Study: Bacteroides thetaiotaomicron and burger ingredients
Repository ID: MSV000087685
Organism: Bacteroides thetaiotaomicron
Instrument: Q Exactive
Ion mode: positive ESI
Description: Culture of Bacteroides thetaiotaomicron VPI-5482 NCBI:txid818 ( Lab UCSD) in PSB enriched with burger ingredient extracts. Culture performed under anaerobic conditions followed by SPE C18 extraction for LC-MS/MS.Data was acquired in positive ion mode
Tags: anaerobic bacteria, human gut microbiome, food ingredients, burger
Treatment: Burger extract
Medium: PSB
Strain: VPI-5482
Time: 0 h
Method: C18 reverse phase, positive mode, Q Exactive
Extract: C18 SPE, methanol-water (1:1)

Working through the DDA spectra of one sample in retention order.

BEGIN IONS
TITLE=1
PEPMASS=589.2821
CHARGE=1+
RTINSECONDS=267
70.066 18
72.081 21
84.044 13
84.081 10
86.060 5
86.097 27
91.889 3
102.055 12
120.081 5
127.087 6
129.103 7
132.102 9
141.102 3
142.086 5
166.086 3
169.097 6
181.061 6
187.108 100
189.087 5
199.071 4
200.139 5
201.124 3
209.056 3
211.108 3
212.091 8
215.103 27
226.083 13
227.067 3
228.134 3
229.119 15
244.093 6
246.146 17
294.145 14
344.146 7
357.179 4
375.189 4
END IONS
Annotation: Ion C24H41N6O11+, likely [M+H]+ of C24H40N6O11; structure open. (p = 0.96).
Peaks: 344.146: C14H22N3O7+ | 294.145: C14H20N3O4+ | 246.146: C10H20N3O4+ | 244.093: C9H14N3O5+ | 229.119: C10H17N2O4+ | 226.083: C9H12N3O4+ | 215.103: C9H15N2O4+ | 200.139: C9H18N3O2+ | 189.087: C7H13N2O4+ | 187.108: C8H15N2O3+ | 181.061: C8H9N2O3+ | 169.097: C8H13N2O2+ | 142.086: C7H12NO2+ | 132.102: C6H14NO2+ | 129.103: C6H13N2O+ | 127.087: C6H11N2O+ | 120.081: C8H10N+ | 102.055: C4H8NO2+ | 86.097: C5H12N+ | 86.060: C4H8NO+ | 84.081: C5H10N+ | 84.044: C4H6NO+ | 72.081: C4H10N+ | 70.066: C4H8N+

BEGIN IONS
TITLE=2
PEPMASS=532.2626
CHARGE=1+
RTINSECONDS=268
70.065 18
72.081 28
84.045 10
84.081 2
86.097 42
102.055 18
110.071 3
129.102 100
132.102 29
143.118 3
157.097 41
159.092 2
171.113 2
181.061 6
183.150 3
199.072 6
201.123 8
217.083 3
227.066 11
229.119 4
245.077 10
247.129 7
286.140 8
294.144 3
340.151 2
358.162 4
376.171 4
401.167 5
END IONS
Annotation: Ion C22H38N5O10+, likely [M+H]+ of C22H37N5O10; structure open. (p = 1.00).
Peaks: 401.167: C16H25N4O8+ | 286.140: C12H20N3O5+ | 247.129: C10H19N2O5+ | 245.077: C9H13N2O6+ | 227.066: C9H11N2O5+ | 201.123: C9H17N2O3+ | 199.072: C8H11N2O4+ | 181.061: C8H9N2O3+ | 157.097: C7H13N2O2+ | 132.102: C6H14NO2+ | 129.102: C6H13N2O+ | 102.055: C4H8NO2+ | 86.097: C5H12N+ | 84.045: C4H6NO+ | 72.081: C4H10N+ | 70.065: C4H8N+
Structure candidates for C22H37N5O10 [M+H]+, most likely first: CC(C)CC(NC(=O)C(CC(=O)O)NC(=O)C(CCC(=O)O)NC(=O)C(NC(=O)CN)C(C)C)C(=O)O (in silico), p=17% | something else, p=83%

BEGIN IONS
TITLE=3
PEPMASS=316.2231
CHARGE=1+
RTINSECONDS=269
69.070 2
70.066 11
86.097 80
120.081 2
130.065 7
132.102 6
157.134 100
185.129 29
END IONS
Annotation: Ion C15H30N3O4+, likely [M+H]+ of C15H29N3O4; structure open. (p = 0.99).
Peaks: 185.129: C9H17N2O2+ | 157.134: C8H17N2O+ | 132.102: C6H14NO2+ | 130.065: C9H8N+ | 86.097: C5H12N+ | 70.066: C4H8N+
Structure candidates for C15H29N3O4 [M+H]+, most likely first: Ala-Ile-Ile, CCC(C)C(NC(=O)C(NC(=O)C(C)N)C(C)CC)C(=O)O, p=8% | Ala-Ile-Leu, CCC(C)C(NC(=O)C(C)N)C(=O)NC(CC(C)C)C(=O)O, p=6% | Ala-Leu-Ile, CCC(C)C(NC(=O)C(CC(C)C)NC(=O)C(C)N)C(=O)O, p=5% | Ala-Leu-Leu, CC(C)CC(NC(=O)C(CC(C)C)NC(=O)C(C)N)C(=O)O, p=3% | something else, p=78%

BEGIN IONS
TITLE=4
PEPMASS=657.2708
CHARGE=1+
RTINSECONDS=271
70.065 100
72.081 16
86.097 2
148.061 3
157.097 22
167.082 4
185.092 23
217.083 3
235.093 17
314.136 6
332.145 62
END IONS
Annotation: Composition C25H42N6NaO13+; not identified further. This ion alone may not settle the call. (p = 0.91).
Peaks: 332.145: C13H22N3O7+ | 235.093: C8H15N2O6+ | 185.092: C8H13N2O3+ | 167.082: C8H11N2O2+ | 157.097: C7H13N2O2+ | 72.081: C4H10N+ | 70.065: C4H8N+

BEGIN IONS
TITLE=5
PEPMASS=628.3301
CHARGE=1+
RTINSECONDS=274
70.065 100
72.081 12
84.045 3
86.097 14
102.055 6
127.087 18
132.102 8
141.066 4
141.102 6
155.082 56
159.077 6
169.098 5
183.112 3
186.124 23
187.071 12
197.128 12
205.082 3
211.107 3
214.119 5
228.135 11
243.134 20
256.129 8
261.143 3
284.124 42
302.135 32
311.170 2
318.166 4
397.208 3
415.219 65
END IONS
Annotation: Ion C27H46N7O10+, likely [M+H]+ of C27H45N7O10; structure open. (p = 0.93).
Peaks: 415.219: C18H31N4O7+ | 302.135: C12H20N3O6+ | 284.124: C12H18N3O5+ | 256.129: C11H18N3O4+ | 243.134: C11H19N2O4+ | 228.135: C10H18N3O3+ | 214.119: C9H16N3O3+ | 197.128: C10H17N2O2+ | 187.071: C7H11N2O4+ | 186.124: C8H16N3O2+ | 169.098: C8H13N2O2+ | 159.077: C6H11N2O3+ | 155.082: C7H11N2O2+ | 141.102: C7H13N2O+ | 132.102: C6H14NO2+ | 127.087: C6H11N2O+ | 102.055: C4H8NO2+ | 86.097: C5H12N+ | 72.081: C4H10N+ | 70.065: C4H8N+

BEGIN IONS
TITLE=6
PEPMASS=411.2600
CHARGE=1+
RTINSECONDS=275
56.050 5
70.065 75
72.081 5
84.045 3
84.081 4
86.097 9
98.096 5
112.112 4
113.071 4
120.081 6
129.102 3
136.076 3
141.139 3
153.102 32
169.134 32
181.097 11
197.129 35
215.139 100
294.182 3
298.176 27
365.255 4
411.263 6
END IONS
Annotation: Ion C20H35N4O5+, likely [M+H]+ of C20H34N4O5; structure open. (p = 0.98).
Peaks: 411.263: C20H35N4O5+ precursor | 365.255: C19H33N4O3+ (loss of CH2O2) | 298.176: C14H24N3O4+ | 215.139: C10H19N2O3+ | 197.129: C10H17N2O2+ | 181.097: C9H13N2O2+ | 169.134: C9H17N2O+ | 153.102: C8H13N2O+ | 120.081: C8H10N+ | 112.112: C7H14N+ | 98.096: C6H12N+ | 86.097: C5H12N+ | 84.081: C5H10N+ | 72.081: C4H10N+ | 70.065: C4H8N+ | 56.050: C3H6N+

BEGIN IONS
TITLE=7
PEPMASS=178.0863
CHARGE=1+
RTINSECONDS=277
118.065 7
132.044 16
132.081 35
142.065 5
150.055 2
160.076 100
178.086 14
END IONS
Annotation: Ion C10H12NO2+, likely [M+H]+ of C10H11NO2; structure open. (p = 0.90).
Peaks: 178.086: C10H12NO2+ precursor | 160.076: C10H10NO+ (loss of H2O) | 142.065: C10H8N+ (loss of 2 H2O) | 132.081: C9H10N+ (loss of CH2O2) | 132.044: C8H6NO+ (loss of C2H6O) | 118.065: C8H8N+ (loss of C2H4O2)
Structure candidates for C10H11NO2 [M+H]+, most likely first: 3-(2-hydroxyethyl)-1,3-dihydroindol-2-one, O=C1Nc2ccccc2C1CCO, p=9% | 3-hydroxy-1,3,4,5-tetrahydro-1-benzazepin-2-one, O=C1Nc2ccccc2CCC1O, p=8% | 3a-Hydroxyfuroindoline, OC12CCOC1Nc1ccccc12, p=4% | CC1c2ccccc2NC(=O)C1O (in silico), p=3% | something else, p=76%

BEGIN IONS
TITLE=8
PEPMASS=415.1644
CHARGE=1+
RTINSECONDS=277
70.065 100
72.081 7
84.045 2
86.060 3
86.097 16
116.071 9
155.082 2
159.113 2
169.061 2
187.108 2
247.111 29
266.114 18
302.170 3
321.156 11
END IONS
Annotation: Ion C17H27N4O6S+, likely [M+H]+ of C17H26N4O6S; structure open. Class: Polypeptides. (p = 0.95).
Peaks: 321.156: C15H21N4O4+ (loss of C2H6O2S) | 266.114: C12H16N3O4+ | 247.111: C10H19N2O3S+ | 116.071: C5H10NO2+ | 86.097: C5H12N+ | 72.081: C4H10N+ | 70.065: C4H8N+
Structure candidates for C17H26N4O6S [M+H]+, most likely first: CSCCC(NC(=O)C1CCCN1C(=O)CNC(=O)C1CCC(=O)N1)C(=O)O (in silico), p=21% | something else, p=79%

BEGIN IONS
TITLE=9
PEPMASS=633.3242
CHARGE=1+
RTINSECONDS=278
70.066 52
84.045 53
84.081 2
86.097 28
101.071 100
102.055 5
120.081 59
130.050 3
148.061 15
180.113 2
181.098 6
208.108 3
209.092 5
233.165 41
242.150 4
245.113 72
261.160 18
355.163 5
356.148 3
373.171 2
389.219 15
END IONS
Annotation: Ion C30H45N6O9+, likely [M+H]+ of C30H44N6O9; structure open. Class: Polypeptides. (p = 1.00).
Peaks: 355.163: C15H23N4O6+ | 261.160: C15H21N2O2+ | 245.113: C10H17N2O5+ | 233.165: C14H21N2O+ | 209.092: C10H13N2O3+ | 181.098: C9H13N2O2+ | 148.061: C5H10NO4+ | 120.081: C8H10N+ | 102.055: C4H8NO2+ | 101.071: C4H9N2O+ | 86.097: C5H12N+ | 84.045: C4H6NO+ | 70.066: C4H8N+
Structure candidates for C30H44N6O9 [M+H]+, most likely first: CC(C)CC(NC(=O)C(N)Cc1ccccc1)C(=O)NC(CCC(N)=O)C(=O)N1CCCC1C(=O)NC(CCC(=O)O)C(=O)O (in silico), p=19% | something else, p=81%

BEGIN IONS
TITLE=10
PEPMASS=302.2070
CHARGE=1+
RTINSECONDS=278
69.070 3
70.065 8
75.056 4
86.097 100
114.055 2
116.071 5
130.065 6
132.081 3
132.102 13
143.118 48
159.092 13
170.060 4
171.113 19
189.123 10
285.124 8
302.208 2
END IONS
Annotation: Ion C14H28N3O4+, likely [M+H]+ of C14H27N3O4; structure open. (p = 1.00).
Peaks: 302.208: C14H28N3O4+ precursor | 189.123: C8H17N2O3+ | 171.113: C8H15N2O2+ | 159.092: C10H11N2+ | 143.118: C7H15N2O+ | 132.102: C6H14NO2+ | 130.065: C9H8N+ | 116.071: C5H10NO2+ | 86.097: C5H12N+ | 75.056: C2H7N2O+ | 70.065: C4H8N+
Structure candidates for C14H27N3O4 [M+H]+, most likely first: CC(C)CC(N)C(=O)NCC(=O)NC(CC(C)C)C(=O)O, p=13% | Leu-Gly-Ile, CCC(C)C(NC(=O)CNC(=O)C(N)CC(C)C)C(=O)O, p=8% | Ile-Gly-Leu, CCC(C)C(N)C(=O)NCC(=O)NC(CC(C)C)C(=O)O, p=7% | Ile-Gly-Ile, CCC(C)C(N)C(=O)NCC(=O)NC(C(=O)O)C(C)CC, p=5% | something else, p=67%

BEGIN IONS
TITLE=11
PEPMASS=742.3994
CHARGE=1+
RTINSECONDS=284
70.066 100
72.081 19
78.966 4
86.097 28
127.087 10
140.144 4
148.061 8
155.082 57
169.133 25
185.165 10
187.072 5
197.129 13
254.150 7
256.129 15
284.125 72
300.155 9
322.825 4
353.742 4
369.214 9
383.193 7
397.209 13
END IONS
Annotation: Ion C33H56N7O12+, likely [M+H]+ of C33H55N7O12; structure open. (p = 0.97).
Peaks: 369.214: C17H29N4O5+ | 300.155: C13H22N3O5+ | 284.125: C12H18N3O5+ | 256.129: C11H18N3O4+ | 254.150: C12H20N3O3+ | 197.129: C10H17N2O2+ | 187.072: C7H11N2O4+ | 185.165: C10H21N2O+ | 169.133: C9H17N2O+ | 155.082: C7H11N2O2+ | 148.061: C5H10NO4+ | 140.144: C9H18N+ | 127.087: C6H11N2O+ | 86.097: C5H12N+ | 72.081: C4H10N+ | 70.066: C4H8N+
Structure candidates for C33H55N7O12 [M+H]+, most likely first: CCC(C)C(NC(=O)C(CCC(=O)O)NC(=O)CNC(=O)C1CCCN1C(=O)C(N)C(C)C)C(=O)NC(C(=O)NC(CCC(=O)O)C(=O)O)C(C)C, p=43% | CC(C)CC(NC(=O)C(CCC(=O)O)NC(=O)CNC(=O)C1CCCN1C(=O)C(N)C(C)C)C(=O)NC(C(=O)NC(CCC(=O)O)C(=O)O)C(C)C (in silico), p=3% | something else, p=54%

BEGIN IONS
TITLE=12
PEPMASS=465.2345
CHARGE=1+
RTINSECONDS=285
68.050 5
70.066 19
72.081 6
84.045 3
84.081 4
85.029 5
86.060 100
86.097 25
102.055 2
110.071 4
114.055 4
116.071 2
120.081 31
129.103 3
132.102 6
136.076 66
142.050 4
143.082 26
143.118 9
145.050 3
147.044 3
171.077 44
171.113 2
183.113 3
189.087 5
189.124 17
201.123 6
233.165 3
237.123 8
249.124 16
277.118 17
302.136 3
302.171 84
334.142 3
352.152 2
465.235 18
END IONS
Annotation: Ion C22H33N4O7+, likely [M+H]+ of C22H32N4O7; structure open. Class: Carboxylic acids and derivatives. (p = 0.99).
Peaks: 465.235: C22H33N4O7+ precursor | 302.171: C13H24N3O5+ | 277.118: C14H17N2O4+ | 249.124: C13H17N2O3+ | 237.123: C12H17N2O3+ | 201.123: C9H17N2O3+ | 189.124: C8H17N2O3+ | 189.087: C7H13N2O4+ | 171.077: C7H11N2O3+ | 143.118: C7H15N2O+ | 143.082: C6H11N2O2+ | 142.050: C6H8NO3+ | 136.076: C8H10NO+ | 132.102: C6H14NO2+ | 120.081: C8H10N+ | 114.055: C5H8NO2+ | 86.097: C5H12N+ | 86.060: C4H8NO+ | 85.029: C4H5O2+ | 72.081: C4H10N+ | 70.066: C4H8N+ | 68.050: C4H6N+
